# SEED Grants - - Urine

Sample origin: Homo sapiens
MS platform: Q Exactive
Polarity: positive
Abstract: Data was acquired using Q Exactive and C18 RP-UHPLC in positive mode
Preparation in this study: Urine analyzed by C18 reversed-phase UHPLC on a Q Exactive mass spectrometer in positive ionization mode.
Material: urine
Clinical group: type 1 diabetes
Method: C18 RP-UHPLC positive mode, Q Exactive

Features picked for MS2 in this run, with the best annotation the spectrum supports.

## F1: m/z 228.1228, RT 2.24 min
moz 70.065, int 2
moz 71.086, int 15, ann C5H11+
moz 81.070, int 3
moz 83.060, int 6
moz 84.044, int 50, ann C4H6NO+
moz 86.096, int 3
moz 99.080, int 10, ann C6H11O+
moz 101.071, int 2
moz 102.055, int 15, ann C4H8NO2+
moz 109.065, int 2
moz 116.107, int 22, ann C6H14NO+
moz 130.050, int 100, ann C5H8NO3+
moz 145.101, int 2
moz 158.988, int 7
moz 163.112, int 3
moz 183.092, int 3
moz 191.107, int 3
moz 201.010, int 4
Annotation: Ion formula C11H18NO4+; adduct and structure open. Class: Carboxylic acids and derivatives.

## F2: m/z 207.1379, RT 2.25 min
moz 67.055, int 14, ann C5H7+
moz 85.065, int 10, ann C5H9O+
moz 91.054, int 8, ann C7H7+
moz 93.070, int 9, ann C7H9+
moz 95.086, int 100, ann C7H11+
moz 105.070, int 10, ann C8H9+
moz 107.086, int 14, ann C8H11+
moz 119.086, int 24, ann C9H11+
moz 121.101, int 10, ann C9H13+
moz 123.080, int 39, ann C8H11O+
moz 135.117, int 8, ann C10H15+
moz 147.081, int 16, ann C10H11O+
moz 147.117, int 9, ann C11H15+
moz 149.096, int 43, ann C10H13O+
moz 161.096, int 17, ann C11H13O+
moz 161.133, int 14, ann C12H17+
moz 165.128, int 9, ann C11H17O+
moz 189.126, int 12, ann C13H17O+
Annotation: Ion formula C13H19O2+; adduct and structure open.

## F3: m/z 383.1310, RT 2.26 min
moz 85.029, int 5, ann C4H5O2+
moz 95.086, int 7, ann C7H11+
moz 100.076, int 11
moz 114.066, int 4
moz 116.071, int 3
moz 121.065, int 18, ann C8H9O+
moz 123.080, int 4, ann C8H11O+
moz 149.096, int 4, ann C10H13O+
moz 169.134, int 6
moz 170.137, int 4
moz 181.010, int 5, ann C6H6NaO5+
moz 189.127, int 8, ann C13H17O+
moz 199.021, int 29, ann C6H8NaO6+
moz 206.118, int 47
moz 207.099, int 100, ann C10H16NaO3+
moz 208.102, int 5
moz 229.038, int 3
moz 383.132, int 15, ann C16H24NaO9+ (precursor)
Annotation: Likely formula C16H24O9 ([M+Na]+, ion C16H24NaO9+).

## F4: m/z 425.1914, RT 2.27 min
moz 70.065, int 11, ann C4H8N+
moz 114.055, int 9, ann C5H8NO2+
moz 116.071, int 52, ann C5H10NO2+
moz 120.081, int 25, ann C8H10N+
moz 171.080, int 9, ann C12H11O+
moz 198.091, int 20, ann C13H12NO+
moz 228.102, int 10, ann C14H14NO2+
moz 244.096, int 7, ann C14H14NO3+
moz 246.112, int 12, ann C14H16NO3+
moz 248.134, int 8
moz 263.139, int 27, ann C14H19N2O3+
moz 264.122, int 44, ann C14H18NO4+
moz 341.150, int 77, ann C19H21N2O4+
moz 342.153, int 9
moz 371.162, int 7
moz 389.171, int 100, ann C20H25N2O6+
moz 390.173, int 11
moz 407.181, int 18, ann C20H27N2O7+
Annotation: Likely formula C20H28N2O8 ([M+H]+, ion C20H29N2O8+). Class: Carboxylic acids and derivatives.
Candidates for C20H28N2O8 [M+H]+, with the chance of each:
O=C(CNC(Cc1ccccc1)C(=O)N1CCCC1C(=O)O)C(O)C(O)C(O)CO (in silico): 13%
O=C(O)C1CCCN1C(=O)C(Cc1ccccc1)NCC1(O)OC(CO)C(O)C1O (in silico): 4%
other: 83%

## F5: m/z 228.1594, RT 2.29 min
moz 70.065, int 19, ann C4H8N+
moz 81.070, int 22, ann C6H9+
moz 84.044, int 49, ann C4H6NO+
moz 86.097, int 38, ann C5H12N+
moz 93.070, int 24, ann C7H9+
moz 99.080, int 19, ann C6H11O+
moz 105.070, int 22, ann C8H9+
moz 109.065, int 22, ann C7H9O+
moz 114.066, int 22
moz 130.050, int 100, ann C5H8NO3+
moz 133.101, int 25, ann C10H13+
moz 147.117, int 19, ann C11H15+
moz 158.988, int 68
moz 192.138, int 53, ann C12H18NO+
moz 198.149, int 25, ann C11H20NO2+
moz 201.010, int 42
moz 210.149, int 99, ann C12H20NO2+
moz 228.160, int 52, ann C12H22NO3+ (precursor)
Annotation: Ion formula C12H22NO3+; adduct and structure open.

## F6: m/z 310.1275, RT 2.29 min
moz 60.081, int 4
moz 61.040, int 4
moz 84.081, int 2
moz 85.028, int 100, ann C4H5O2+
moz 111.044, int 4
moz 114.066, int 2
moz 130.050, int 6, ann C5H8NO3+
moz 136.076, int 5, ann C8H10NO+
moz 145.076, int 2
moz 149.023, int 18, ann C8H5O3+
moz 150.103, int 10
moz 165.091, int 2
moz 167.034, int 21, ann C8H7O4+
moz 229.133, int 4
moz 230.130, int 2
moz 251.055, int 28, ann C12H11O6+
moz 251.139, int 10
moz 310.128, int 28, ann C15H20NO6+ (precursor)
Annotation: Ion formula C15H20NO6+; adduct and structure open.

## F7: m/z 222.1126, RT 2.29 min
moz 61.040, int 16
moz 91.054, int 37, ann C7H7+
moz 93.070, int 5, ann C7H9+
moz 105.070, int 5, ann C8H9+
moz 107.049, int 5, ann C7H7O+
moz 117.070, int 6, ann C9H9+
moz 119.049, int 12, ann C8H7O+
moz 119.086, int 54, ann C9H11+
moz 136.076, int 5, ann C8H10NO+
moz 147.044, int 100, ann C9H7O2+
moz 147.080, int 39, ann C10H11O+
moz 163.003, int 15
moz 163.075, int 5, ann C10H11O2+
moz 176.107, int 7, ann C11H14NO+
moz 177.103, int 10
moz 181.072, int 7
moz 194.093, int 8
moz 222.113, int 8, ann C12H16NO3+ (precursor)
Annotation: Ion formula C12H16NO3+; adduct and structure open. Class: Carboxylic acids and derivatives.

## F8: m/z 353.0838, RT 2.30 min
moz 57.070, int 26, ann C4H9+
moz 74.006, int 40, ann C2H4NS+
moz 85.065, int 21, ann C5H9O+
moz 120.011, int 38, ann C3H6NO2S+
moz 122.027, int 14, ann C3H8NO2S+
moz 130.065, int 40, ann C9H8N+
moz 131.068, int 8
moz 141.091, int 19, ann C8H13O2+
moz 151.983, int 9, ann C3H6NO2S2+
moz 153.999, int 14, ann C3H8NO2S2+
moz 176.069, int 9
moz 177.054, int 19, ann C10H9O3+
moz 177.999, int 12, ann C5H8NO2S2+
moz 204.069, int 15, ann C8H14NO3S+
moz 232.064, int 100, ann C9H14NO4S+
moz 241.031, int 17, ann C6H13N2O4S2+
moz 307.077, int 10, ann C11H19N2O4S2+
moz 353.083, int 13, ann C12H21N2O6S2+ (precursor)
Annotation: Likely formula C12H20N2O6S2 ([M+H]+, ion C12H21N2O6S2+). Class: Carboxylic acids and derivatives.

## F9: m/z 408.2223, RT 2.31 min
moz 61.040, int 35
moz 80.050, int 14, ann C5H6N+
moz 85.028, int 24, ann C4H5O2+
moz 93.070, int 16, ann C7H9+
moz 121.065, int 16, ann C8H9O+
moz 135.117, int 41, ann C10H15+
moz 155.106, int 14, ann C9H15O2+
moz 177.128, int 23, ann C12H17O+
moz 195.138, int 34, ann C12H19O2+
moz 210.149, int 35, ann C12H20NO2+
moz 222.149, int 20, ann C13H20NO2+
moz 306.170, int 16, ann C17H24NO4+
moz 323.196, int 19
moz 342.191, int 43, ann C17H28NO6+
moz 354.191, int 65, ann C18H28NO6+
moz 372.201, int 100, ann C18H30NO7+
moz 390.212, int 62, ann C18H32NO8+
moz 408.221, int 34, ann C18H34NO9+ (precursor)
Annotation: Best ion formula, uncertain: C18H34NO9+.

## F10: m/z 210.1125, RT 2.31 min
moz 57.070, int 8, ann C4H9+
moz 70.065, int 7, ann C4H8N+
moz 86.060, int 4
moz 112.039, int 10, ann C5H6NO2+
moz 114.055, int 2
moz 135.044, int 11, ann C8H7O2+
moz 140.034, int 100, ann C6H6NO3+
moz 141.038, int 3
moz 153.139, int 5
moz 154.050, int 76, ann C7H8NO3+
moz 155.053, int 3
moz 168.946, int 3
moz 181.133, int 3
moz 210.112, int 19, ann C11H16NO3+ (precursor)
Annotation: Likely formula C11H15NO3 ([M+H]+, ion C11H16NO3+). Class: Pyridines and derivatives.
Candidates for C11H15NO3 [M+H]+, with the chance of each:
methyl 6-[(2-methylpropan-2-yl)oxy]pyridine-2-carboxylate, COC(=O)c1cccc(OC(C)(C)C)n1: 19%
methyl 6-butoxypyridine-2-carboxylate, CCCCOc1cccc(C(=O)OC)n1: 3%
other: 78%

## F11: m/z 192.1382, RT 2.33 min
moz 61.040, int 2
moz 70.065, int 1
moz 84.081, int 43, ann C5H10N+
moz 89.964, int 1
moz 105.070, int 63, ann C8H9+
moz 106.073, int 2
moz 128.107, int 1
moz 131.085, int 3, ann C10H11+
moz 133.065, int 4, ann C9H9O+
moz 133.101, int 4, ann C10H13+
moz 145.101, int 2
moz 146.060, int 27
moz 147.092, int 3
moz 168.946, int 3
moz 174.054, int 2
moz 174.128, int 6, ann C12H16N+
moz 175.088, int 3
moz 192.138, int 100, ann C12H18NO+ (precursor)
Annotation: Ion formula C12H18NO+; adduct and structure open.

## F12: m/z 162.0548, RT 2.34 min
moz 74.060, int 2
moz 84.960, int 6
moz 91.054, int 5, ann C7H7+
moz 105.034, int 6, ann C7H5O+
moz 107.085, int 2
moz 116.049, int 6, ann C8H6N+
moz 118.065, int 100, ann C8H8N+
moz 119.069, int 4
moz 120.066, int 3
moz 132.970, int 2
moz 134.060, int 5, ann C8H8NO+
moz 135.008, int 3
moz 135.080, int 4
moz 139.029, int 4
moz 144.044, int 15, ann C9H6NO+
moz 144.064, int 2
moz 162.055, int 57, ann C9H8NO2+ (precursor)
Annotation: Ion formula C9H8NO2+; adduct and structure open. Class: Indoles and derivatives.

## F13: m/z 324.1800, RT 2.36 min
moz 60.081, int 4, ann C3H10N+
moz 75.027, int 11
moz 85.029, int 100, ann C4H5O2+
moz 88.039, int 3
moz 120.081, int 6, ann C8H10N+
moz 130.050, int 3
moz 131.052, int 3
moz 135.044, int 4, ann C8H7O2+
moz 144.102, int 2
moz 163.075, int 24, ann C10H11O2+
moz 181.086, int 15, ann C10H13O3+
moz 192.051, int 12
moz 193.107, int 2
moz 194.066, int 4
moz 260.079, int 2
moz 260.106, int 2
moz 265.107, int 21, ann C14H17O5+
moz 324.180, int 37, ann C17H26NO5+ (precursor)
Annotation: Ion formula C17H26NO5+; adduct and structure open. Class: Fatty Acyls.

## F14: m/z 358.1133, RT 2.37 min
moz 140.071, int 13, ann C7H10NO2+
moz 163.123, int 4
moz 168.066, int 60, ann C8H10NO3+
moz 169.069, int 2
moz 182.081, int 100, ann C9H12NO3+
moz 183.085, int 4
Annotation: Likely formula C15H19NO9 ([M+H]+, ion C15H20NO9+).

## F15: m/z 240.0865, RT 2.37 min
moz 61.040, int 3
moz 70.065, int 3
moz 89.060, int 3
moz 105.033, int 6, ann C7H5O+
moz 114.066, int 3
moz 126.055, int 3
moz 152.071, int 7, ann C8H10NO2+
moz 163.075, int 3
moz 180.065, int 10, ann C9H10NO3+
moz 190.050, int 100, ann C10H8NO3+
moz 191.053, int 5
moz 194.081, int 43, ann C10H12NO3+
moz 195.085, int 2
moz 208.060, int 29, ann C10H10NO4+
moz 209.064, int 2
moz 222.076, int 83, ann C11H12NO4+
moz 223.078, int 4
moz 240.086, int 11, ann C11H14NO5+ (precursor)
Annotation: Likely formula C11H13NO5 ([M+H]+, ion C11H14NO5+).
Candidates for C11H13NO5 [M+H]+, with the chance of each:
monocillinol B, C=C1OC2C=C(C(=O)OC)CC(O)C2NC1=O: 28%
other: 72%

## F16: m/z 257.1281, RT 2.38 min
moz 61.040, int 4
moz 85.028, int 20, ann C4H5O2+
moz 93.057, int 9, ann C6H7N+•
moz 97.065, int 4, ann C6H9O+
moz 98.060, int 1, ann C5H8NO+
moz 109.076, int 3, ann C6H9N2+
moz 115.075, int 2, ann C6H11O2+
moz 120.068, int 13, ann C7H8N2+•
moz 125.047, int 4, ann C6H7NO2+•
moz 130.050, int 1
moz 139.039, int 1
moz 148.063, int 2, ann C8H8N2O+•
moz 166.074, int 5, ann C8H10N2O2+•
moz 199.096, int 6
moz 211.123, int 7, ann C14H15N2+
moz 215.059, int 4
moz 233.069, int 2
moz 257.128, int 100, ann C15H17N2O2+ (precursor)
Annotation: Ion formula C15H17N2O2+; adduct and structure open.

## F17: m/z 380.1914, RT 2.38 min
moz 59.050, int 8, ann C3H7O+
moz 75.044, int 22, ann C3H7O2+
moz 79.054, int 8, ann C6H7+
moz 81.070, int 24, ann C6H9+
moz 93.070, int 100, ann C7H9+
moz 95.085, int 25, ann C7H11+
moz 105.070, int 11, ann C8H9+
moz 107.086, int 10, ann C8H11+
moz 123.080, int 95, ann C8H11O+
moz 123.117, int 40, ann C9H15+
moz 135.117, int 10, ann C10H15+
moz 141.018, int 16, ann C6H5O4+
moz 141.091, int 38, ann C8H13O2+
moz 151.075, int 22, ann C9H11O2+
moz 151.112, int 37, ann C10H15O+
moz 169.086, int 31, ann C9H13O3+
moz 169.122, int 69, ann C10H17O2+
moz 187.096, int 65, ann C9H15O4+
Annotation: Likely formula C16H26O9 ([M+NH4]+, ion C16H30NO9+).

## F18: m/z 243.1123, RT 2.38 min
moz 79.042, int 6, ann C5H5N+•
moz 84.045, int 8, ann C4H6NO+
moz 86.096, int 13
moz 106.053, int 11, ann C6H6N2+•
moz 106.065, int 16, ann C7H8N+
moz 119.086, int 5, ann C9H11+
moz 132.102, int 8
moz 133.032, int 7
moz 134.047, int 4, ann C7H6N2O+•
moz 152.058, int 6, ann C7H8N2O2+•
moz 152.071, int 5, ann C8H10NO2+
moz 161.096, int 8, ann C11H13O+
moz 179.107, int 4
moz 197.107, int 13, ann C13H13N2+
moz 197.128, int 7
moz 200.074, int 12
moz 207.102, int 4
moz 243.113, int 100, ann C14H15N2O2+ (precursor)
Annotation: Likely formula C14H14N2O2 ([M+H]+, ion C14H15N2O2+).
Candidates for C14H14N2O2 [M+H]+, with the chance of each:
3-phenyl-2-(pyridin-4-ylamino)propanoic acid, O=C(O)C(Cc1ccccc1)Nc1ccncc1: 26%
3-phenyl-2-(pyridin-3-ylamino)propanoic acid, O=C(O)C(Cc1ccccc1)Nc1cccnc1: 7%
other: 67%

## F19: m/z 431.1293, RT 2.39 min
moz 61.040, int 45
moz 85.029, int 27, ann C4H5O2+
moz 86.096, int 4, ann C5H12N+
moz 93.070, int 2
moz 121.101, int 5, ann C9H13+
moz 144.102, int 2
moz 149.096, int 4
moz 163.039, int 2
moz 177.055, int 100, ann C10H9O3+
moz 178.059, int 4
moz 195.065, int 28, ann C10H11O4+
moz 251.128, int 2
moz 255.065, int 12, ann C15H11O4+
moz 255.172, int 4
Annotation: Ion C17H23N2O11+; neutral C17H22N2O11, RDBE 8; structure open.

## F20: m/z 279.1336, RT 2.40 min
moz 82.065, int 47, ann C5H8N+
moz 84.081, int 25, ann C5H10N+
moz 94.065, int 21, ann C6H8N+
moz 120.081, int 19, ann C8H10N+
moz 122.060, int 52, ann C7H8NO+
moz 128.071, int 24, ann C6H10NO2+
moz 134.096, int 37, ann C9H12N+
moz 146.096, int 39, ann C10H12N+
moz 148.076, int 17, ann C9H10NO+
moz 148.112, int 91, ann C10H14N+
moz 158.096, int 15, ann C11H12N+
moz 163.123, int 15, ann C10H15N2+
moz 174.091, int 14, ann C11H12NO+
moz 175.123, int 100, ann C11H15N2+
moz 191.118, int 25, ann C11H15N2O+
moz 192.102, int 26, ann C11H14NO2+
moz 219.113, int 15, ann C12H15N2O2+
moz 237.123, int 21, ann C12H17N2O3+
Annotation: Best ion formula, uncertain: C14H19N2O4+.

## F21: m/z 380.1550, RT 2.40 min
moz 75.044, int 9, ann C3H7O2+
moz 79.054, int 8, ann C6H7+
moz 81.070, int 23, ann C6H9+
moz 85.029, int 6, ann C4H5O2+
moz 93.070, int 52, ann C7H9+
moz 95.085, int 22, ann C7H11+
moz 105.070, int 10, ann C8H9+
moz 107.085, int 10, ann C8H11+
moz 123.080, int 100, ann C8H11O+
moz 123.117, int 24, ann C9H15+
moz 133.101, int 6, ann C10H13+
moz 141.018, int 9, ann C6H5O4+
moz 141.091, int 42, ann C8H13O2+
moz 151.075, int 29, ann C9H11O2+
moz 151.112, int 23, ann C10H15O+
moz 169.086, int 33, ann C9H13O3+
moz 169.122, int 43, ann C10H17O2+
moz 187.096, int 74, ann C9H15O4+
Annotation: Likely formula C15H22O10 ([M+NH4]+, ion C15H26NO10+).

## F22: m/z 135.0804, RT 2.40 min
moz 55.018, int 17, ann C3H3O+
moz 55.055, int 2
moz 57.034, int 2
moz 67.055, int 2
moz 69.034, int 3, ann C4H5O+
moz 79.054, int 29, ann C6H7+
moz 91.054, int 22, ann C7H7+
moz 93.070, int 38, ann C7H9+
moz 95.049, int 5, ann C6H7O+
moz 105.070, int 6, ann C8H9+
moz 106.065, int 3
moz 107.049, int 4, ann C7H7O+
moz 107.085, int 62, ann C8H11+
moz 108.089, int 2
moz 109.065, int 3, ann C7H9O+
moz 117.070, int 7, ann C9H9+
moz 119.085, int 4
moz 135.080, int 100, ann C9H11O+ (precursor)
Annotation: Ion formula C9H11O+; adduct and structure open.

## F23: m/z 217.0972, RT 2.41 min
moz 85.029, int 4
moz 91.054, int 9, ann C7H7+
moz 93.070, int 34, ann C7H9+
moz 107.049, int 5, ann C7H7O+
moz 107.085, int 6, ann C8H11+
moz 117.070, int 10, ann C9H9+
moz 121.065, int 6, ann C8H9O+
moz 135.080, int 44, ann C9H11O+
moz 139.075, int 6, ann C8H11O2+
moz 145.065, int 4, ann C10H9O+
moz 153.091, int 20
moz 163.075, int 24, ann C10H11O2+
moz 172.076, int 100, ann C11H10NO+
moz 173.079, int 5
moz 181.086, int 9
moz 199.096, int 26
moz 200.071, int 62, ann C12H10NO2+
moz 201.074, int 4
Annotation: Ion formula C12H13N2O2+; adduct and structure open.

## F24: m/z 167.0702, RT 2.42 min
moz 55.018, int 16, ann C3H3O+
moz 79.054, int 9, ann C6H7+
moz 83.086, int 11, ann C6H11+
moz 84.960, int 8
moz 93.070, int 20, ann C7H9+
moz 97.065, int 25, ann C6H9O+
moz 107.085, int 17
moz 111.044, int 5, ann C6H7O2+
moz 111.080, int 34, ann C7H11O+
moz 120.081, int 6
moz 121.065, int 9, ann C8H9O+
moz 121.101, int 9
moz 124.051, int 6
moz 125.060, int 12, ann C7H9O2+
moz 139.075, int 100, ann C8H11O2+
moz 140.079, int 4
moz 149.096, int 7
moz 167.070, int 18, ann C9H11O3+ (precursor)
Annotation: Ion formula C9H11O3+; adduct and structure open.

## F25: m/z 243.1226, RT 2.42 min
moz 79.054, int 15, ann C6H7+
moz 86.096, int 24
moz 91.054, int 23, ann C7H7+
moz 97.065, int 16, ann C6H9O+
moz 101.060, int 16, ann C5H9O2+
moz 111.044, int 48, ann C6H7O2+
moz 117.070, int 21, ann C9H9+
moz 119.086, int 78, ann C9H11+
moz 123.044, int 30, ann C7H7O2+
moz 133.101, int 39, ann C10H13+
moz 147.080, int 22, ann C10H11O+
moz 161.096, int 100, ann C11H13O+
moz 165.091, int 15, ann C10H13O2+
moz 179.107, int 60, ann C11H15O2+
moz 189.091, int 33, ann C12H13O2+
moz 197.106, int 18
moz 207.102, int 40, ann C12H15O3+
moz 225.112, int 80, ann C12H17O4+
Annotation: Ion C12H19O5+; neutral C12H18O5, RDBE 4; structure open.

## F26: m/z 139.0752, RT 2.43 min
moz 55.018, int 100, ann C3H3O+
moz 55.055, int 29, ann C4H7+
moz 56.965, int 10
moz 67.055, int 7, ann C5H7+
moz 79.054, int 10, ann C6H7+
moz 83.049, int 6, ann C5H7O+
moz 83.086, int 45, ann C6H11+
moz 91.054, int 10, ann C7H7+
moz 93.070, int 31, ann C7H9+
moz 95.049, int 13, ann C6H7O+
moz 97.065, int 6, ann C6H9O+
moz 98.024, int 6
moz 111.080, int 53, ann C7H11O+
moz 121.039, int 9
moz 121.065, int 8, ann C8H9O+
moz 122.060, int 7
moz 135.008, int 5
moz 139.075, int 37, ann C8H11O2+ (precursor)
Annotation: Ion formula C8H11O2+; adduct and structure open. Possibly an in-source product of F24.

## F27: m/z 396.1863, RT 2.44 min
moz 57.034, int 7, ann C3H5O+
moz 71.049, int 9, ann C4H7O+
moz 79.054, int 9, ann C6H7+
moz 93.070, int 12, ann C7H9+
moz 97.065, int 21, ann C6H9O+
moz 105.070, int 6, ann C8H9+
moz 107.086, int 54, ann C8H11+
moz 121.101, int 39, ann C9H13+
moz 127.075, int 6, ann C7H11O2+
moz 131.085, int 9, ann C10H11+
moz 139.112, int 6, ann C9H15O+
moz 141.018, int 13, ann C6H5O4+
moz 149.096, int 89, ann C10H13O+
moz 167.107, int 100, ann C10H15O2+
moz 168.110, int 6
moz 185.117, int 38, ann C10H17O3+
moz 203.128, int 24, ann C10H19O4+
moz 221.077, int 6
Annotation: Likely formula C16H26O10 ([M+NH4]+, ion C16H30NO10+).

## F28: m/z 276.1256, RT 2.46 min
moz 79.054, int 5, ann C6H7+
moz 91.054, int 9, ann C7H7+
moz 93.070, int 28, ann C7H9+
moz 107.049, int 9, ann C7H7O+
moz 107.085, int 7, ann C8H11+
moz 117.070, int 18, ann C9H9+
moz 121.065, int 28, ann C8H9O+
moz 135.080, int 82, ann C9H11O+
moz 145.065, int 6, ann C10H9O+
moz 153.091, int 19, ann C9H13O2+
moz 163.075, int 100, ann C10H11O2+
moz 164.079, int 4
moz 181.086, int 88, ann C10H13O3+
moz 182.090, int 4
moz 199.096, int 49, ann C10H15O4+
moz 241.087, int 4
moz 259.100, int 46, ann C12H19O4S+
moz 276.127, int 12, ann C12H22NO4S+ (precursor)
Annotation: Likely formula C12H18O4S ([M+NH4]+, ion C12H22NO4S+).

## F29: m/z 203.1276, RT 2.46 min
moz 57.034, int 17, ann C3H5O+
moz 67.055, int 8, ann C5H7+
moz 69.070, int 11, ann C5H9+
moz 71.049, int 20, ann C4H7O+
moz 79.054, int 31, ann C6H7+
moz 81.070, int 12, ann C6H9+
moz 86.096, int 7
moz 93.070, int 34, ann C7H9+
moz 95.049, int 7, ann C6H7O+
moz 97.065, int 21, ann C6H9O+
moz 105.070, int 15, ann C8H9+
moz 107.086, int 100, ann C8H11+
moz 121.101, int 50, ann C9H13+
moz 131.086, int 15, ann C10H11+
moz 149.096, int 62, ann C10H13O+
moz 156.175, int 9
moz 158.118, int 12
moz 167.107, int 22, ann C10H15O2+
Annotation: Likely formula C10H18O4 ([M+H]+, ion C10H19O4+).
